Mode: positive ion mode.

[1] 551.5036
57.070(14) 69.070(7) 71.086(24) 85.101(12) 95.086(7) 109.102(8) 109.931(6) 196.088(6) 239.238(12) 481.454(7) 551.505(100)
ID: The ion is C35H67O4+. Class: Glycerolipids. Confidence 0.99.
Fragment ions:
- 551.505 C35H67O4+ (precursor)
- 239.238 C16H31O+
- 109.102 C8H13+
- 95.086 C7H11+
- 85.101 C6H13+
- 71.086 C5H11+
- 69.070 C5H9+
- 57.070 C4H9+

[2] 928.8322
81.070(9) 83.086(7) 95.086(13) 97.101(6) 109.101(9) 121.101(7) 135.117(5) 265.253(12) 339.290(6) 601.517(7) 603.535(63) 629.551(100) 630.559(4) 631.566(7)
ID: Level 3: TG 56:4 | C59H106O6 | [M+NH4]+.
Fragment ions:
- 631.566 C41H75O4+
- 629.551 C41H73O4+
- 603.535 C39H71O4+
- 601.517 C39H69O4+
- 339.290 C21H39O3+
- 265.253 C18H33O+
- 135.117 C10H15+
- 121.101 C9H13+
- 109.101 C8H13+
- 97.101 C7H13+
- 95.086 C7H11+
- 83.086 C6H11+
- 81.070 C6H9+

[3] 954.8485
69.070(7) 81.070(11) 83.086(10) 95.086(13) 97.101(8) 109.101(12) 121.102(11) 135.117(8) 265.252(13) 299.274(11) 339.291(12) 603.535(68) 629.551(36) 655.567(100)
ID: triacylglycerol; TG 58:5; C61H108O6; [M+NH4]+. Only the total of carbons and double bonds is known.
Fragment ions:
- 655.567 C43H75O4+
- 629.551 C41H73O4+
- 603.535 C39H71O4+
- 339.291 C21H39O3+
- 299.274 C22H35+
- 265.252 C18H33O+
- 135.117 C10H15+
- 121.102 C9H13+
- 109.101 C8H13+
- 97.101 C7H13+
- 95.086 C7H11+
- 83.086 C6H11+
- 81.070 C6H9+
- 69.070 C5H9+

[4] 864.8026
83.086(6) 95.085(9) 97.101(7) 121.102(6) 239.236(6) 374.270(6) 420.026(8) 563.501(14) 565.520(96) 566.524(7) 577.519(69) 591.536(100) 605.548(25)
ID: Lipid: TG 51:1 (C54H102O6, [M+NH4]+).
Fragment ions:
- 605.548 C39H73O4+
- 591.536 C38H71O4+
- 577.519 C37H69O4+
- 565.520 C36H69O4+
- 374.270 C23H36NO3+
- 121.102 C9H13+
- 97.101 C7H13+
- 95.085 C7H11+
- 83.086 C6H11+

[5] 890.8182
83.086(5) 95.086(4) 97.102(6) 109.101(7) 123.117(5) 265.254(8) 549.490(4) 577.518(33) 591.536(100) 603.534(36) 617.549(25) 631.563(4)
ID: [M+NH4]+ of TG 53:2, C56H104O6 (rule-based lipid annotation).
Fragment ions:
- 617.549 C40H73O4+
- 603.534 C39H71O4+
- 591.536 C38H71O4+
- 577.518 C37H69O4+
- 549.490 C35H65O4+
- 265.254 C18H33O+
- 123.117 C9H15+
- 109.101 C8H13+
- 97.102 C7H13+
- 95.086 C7H11+
- 83.086 C6H11+

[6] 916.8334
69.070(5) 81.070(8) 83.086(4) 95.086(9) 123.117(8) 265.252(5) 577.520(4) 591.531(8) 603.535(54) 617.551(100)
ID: [M+NH4]+ of TG 55:3, C58H106O6 (rule-based lipid annotation).
Fragment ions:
- 617.551 C40H73O4+
- 603.535 C39H71O4+
- 577.520 C37H69O4+
- 265.252 C18H33O+
- 123.117 C9H15+
- 95.086 C7H11+
- 83.086 C6H11+
- 81.070 C6H9+
- 69.070 C5H9+

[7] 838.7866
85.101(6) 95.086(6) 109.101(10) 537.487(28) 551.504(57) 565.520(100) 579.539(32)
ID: Lipid: TG 49:0 (C52H100O6, [M+NH4]+).
Fragment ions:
- 565.520 C36H69O4+
- 551.504 C35H67O4+
- 537.487 C34H65O4+
- 109.101 C8H13+
- 95.086 C7H11+
- 85.101 C6H13+

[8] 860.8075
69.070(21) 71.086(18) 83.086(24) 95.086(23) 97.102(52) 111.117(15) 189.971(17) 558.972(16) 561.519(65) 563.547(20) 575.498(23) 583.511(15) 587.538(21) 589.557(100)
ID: Likely formula C55H102O5 ([M+NH4]+, ion C55H106NO5+). Class: Glycerolipids. Confidence 0.94.
Fragment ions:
- 589.557 C39H73O3+
- 587.538 C39H71O3+
- 111.117 C8H15+
- 97.102 C7H13+
- 95.086 C7H11+
- 83.086 C6H11+
- 71.086 C5H11+
- 69.070 C5H9+

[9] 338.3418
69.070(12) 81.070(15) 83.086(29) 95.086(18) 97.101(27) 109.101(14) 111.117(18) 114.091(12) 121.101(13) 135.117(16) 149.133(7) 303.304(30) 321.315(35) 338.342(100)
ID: Likely formula C22H43NO ([M+H]+, ion C22H44NO+). Class: Fatty Acyls. Confidence 0.97.
Fragment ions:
- 338.342 C22H44NO+ (precursor)
- 321.315 C22H41O+ (NH3 lost)
- 303.304 C22H39+ (H2O + NH3 lost)
- 149.133 C11H17+ (C11H27NO lost)
- 135.117 C10H15+
- 121.101 C9H13+
- 114.091 C6H12NO+
- 111.117 C8H15+
- 109.101 C8H13+
- 97.101 C7H13+
- 95.086 C7H11+
- 83.086 C6H11+
- 81.070 C6H9+
- 69.070 C5H9+

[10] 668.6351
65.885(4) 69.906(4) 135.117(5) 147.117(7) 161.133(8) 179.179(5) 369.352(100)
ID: CE 18:1, C45H78O2, [M+NH4]+; cholesteryl ester by its class-specific fragments. The chain is known only by its carbons and double bonds.
Fragment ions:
- 369.352 C27H45+
- 179.179 C13H23+
- 161.133 C12H17+
- 147.117 C11H15+
- 135.117 C10H15+

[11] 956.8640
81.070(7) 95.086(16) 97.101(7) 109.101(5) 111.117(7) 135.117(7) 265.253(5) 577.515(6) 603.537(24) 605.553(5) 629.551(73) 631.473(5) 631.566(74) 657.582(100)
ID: Lipid: TG 58:4 (C61H110O6, [M+NH4]+). Only the total of carbons and double bonds is known.
Fragment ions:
- 657.582 C43H77O4+
- 631.566 C41H75O4+
- 629.551 C41H73O4+
- 605.553 C39H73O4+
- 603.537 C39H71O4+
- 265.253 C18H33O+
- 135.117 C10H15+
- 111.117 C8H15+
- 109.101 C8H13+
- 97.101 C7H13+
- 95.086 C7H11+
- 81.070 C6H9+

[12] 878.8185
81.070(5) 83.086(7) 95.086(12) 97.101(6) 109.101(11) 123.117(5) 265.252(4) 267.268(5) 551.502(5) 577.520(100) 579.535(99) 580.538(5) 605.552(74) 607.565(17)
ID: Lipid: TG 52:1 (C55H104O6, [M+NH4]+).
Fragment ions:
- 607.565 C39H75O4+
- 605.552 C39H73O4+
- 579.535 C37H71O4+
- 577.520 C37H69O4+
- 551.502 C35H67O4+
- 267.268 C18H35O+
- 265.252 C18H33O+
- 123.117 C9H15+
- 109.101 C8H13+
- 97.101 C7H13+
- 95.086 C7H11+
- 83.086 C6H11+
- 81.070 C6H9+

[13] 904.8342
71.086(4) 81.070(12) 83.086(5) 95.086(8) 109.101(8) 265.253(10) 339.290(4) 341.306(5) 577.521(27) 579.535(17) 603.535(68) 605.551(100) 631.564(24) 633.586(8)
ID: Lipid: TG 54:2 (C57H106O6, [M+NH4]+).
Fragment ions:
- 631.564 C41H75O4+
- 605.551 C39H73O4+
- 603.535 C39H71O4+
- 579.535 C37H71O4+
- 577.521 C37H69O4+
- 341.306 C21H41O3+
- 339.290 C21H39O3+
- 265.253 C18H33O+
- 109.101 C8H13+
- 95.086 C7H11+
- 83.086 C6H11+
- 81.070 C6H9+
- 71.086 C5H11+

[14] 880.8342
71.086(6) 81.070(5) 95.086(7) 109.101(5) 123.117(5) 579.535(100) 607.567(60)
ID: Level 3: TG 52:0 | C55H106O6 | [M+NH4]+.
Fragment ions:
- 607.567 C39H75O4+
- 579.535 C37H71O4+
- 123.117 C9H15+
- 109.101 C8H13+
- 95.086 C7H11+
- 81.070 C6H9+
- 71.086 C5H11+

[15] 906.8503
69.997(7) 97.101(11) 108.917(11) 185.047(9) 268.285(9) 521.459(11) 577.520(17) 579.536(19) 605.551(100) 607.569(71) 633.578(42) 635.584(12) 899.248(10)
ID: triacylglycerol; TG 54:1; C57H108O6; [M+NH4]+.
Fragment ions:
- 607.569 C39H75O4+
- 605.551 C39H73O4+
- 579.536 C37H71O4+
- 577.520 C37H69O4+
- 97.101 C7H13+

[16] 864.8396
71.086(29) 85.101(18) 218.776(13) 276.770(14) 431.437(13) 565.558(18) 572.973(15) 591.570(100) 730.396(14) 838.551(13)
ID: Likely formula C55H106O5 ([M+NH4]+, ion C55H110NO5+). Class: Glycerolipids. Confidence 0.95.
Fragment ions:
- 591.570 C39H75O3+
- 565.558 C37H73O3+
- 85.101 C6H13+
- 71.086 C5H11+

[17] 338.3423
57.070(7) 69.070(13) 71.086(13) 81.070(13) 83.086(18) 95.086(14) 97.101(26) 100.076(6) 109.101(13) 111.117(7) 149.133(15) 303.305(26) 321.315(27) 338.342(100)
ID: Likely formula C22H43NO ([M+H]+, ion C22H44NO+). Class: Fatty Acyls. Confidence 0.96.
Fragment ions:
- 338.342 C22H44NO+ (precursor)
- 321.315 C22H41O+ (NH3 lost)
- 303.305 C22H39+ (H2O + NH3 lost)
- 149.133 C11H17+ (C11H27NO lost)
- 111.117 C8H15+
- 109.101 C8H13+
- 100.076 C5H10NO+
- 97.101 C7H13+
- 95.086 C7H11+
- 83.086 C6H11+
- 81.070 C6H9+
- 71.086 C5H11+
- 69.070 C5H9+
- 57.070 C4H9+

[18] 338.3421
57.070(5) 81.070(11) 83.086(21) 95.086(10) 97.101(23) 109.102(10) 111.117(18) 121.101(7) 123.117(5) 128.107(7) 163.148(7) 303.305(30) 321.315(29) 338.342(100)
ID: [M+H]+ of FA 22:1 amide, C22H43NO. Confidence 0.96.
Fragment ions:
- 338.342 C22H44NO+ (precursor)
- 321.315 C22H41O+ (NH3 lost)
- 303.305 C22H39+ (H2O + NH3 lost)
- 163.148 C12H19+ (C10H25NO lost)
- 128.107 C7H14NO+
- 123.117 C9H15+
- 121.101 C9H13+
- 111.117 C8H15+
- 109.102 C8H13+
- 97.101 C7H13+
- 95.086 C7H11+
- 83.086 C6H11+
- 81.070 C6H9+
- 57.070 C4H9+

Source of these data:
Species: Homo sapiens
Instrument: Thermo Q Exactive Orbitrap
Preparation in this study: Single-phase butanol-methanol (1:1) extraction from cell plates with Splash Lipidomix internal standard; CSH C18 reversed-phase UPLC, Q Exactive Orbitrap, positive and negative ESI.
Method: positive polarity, reversed-phase C18
Extract: butanol-methanol (1:1)
Material: LNCaP AI cells
Strain: LNCaP AI
Run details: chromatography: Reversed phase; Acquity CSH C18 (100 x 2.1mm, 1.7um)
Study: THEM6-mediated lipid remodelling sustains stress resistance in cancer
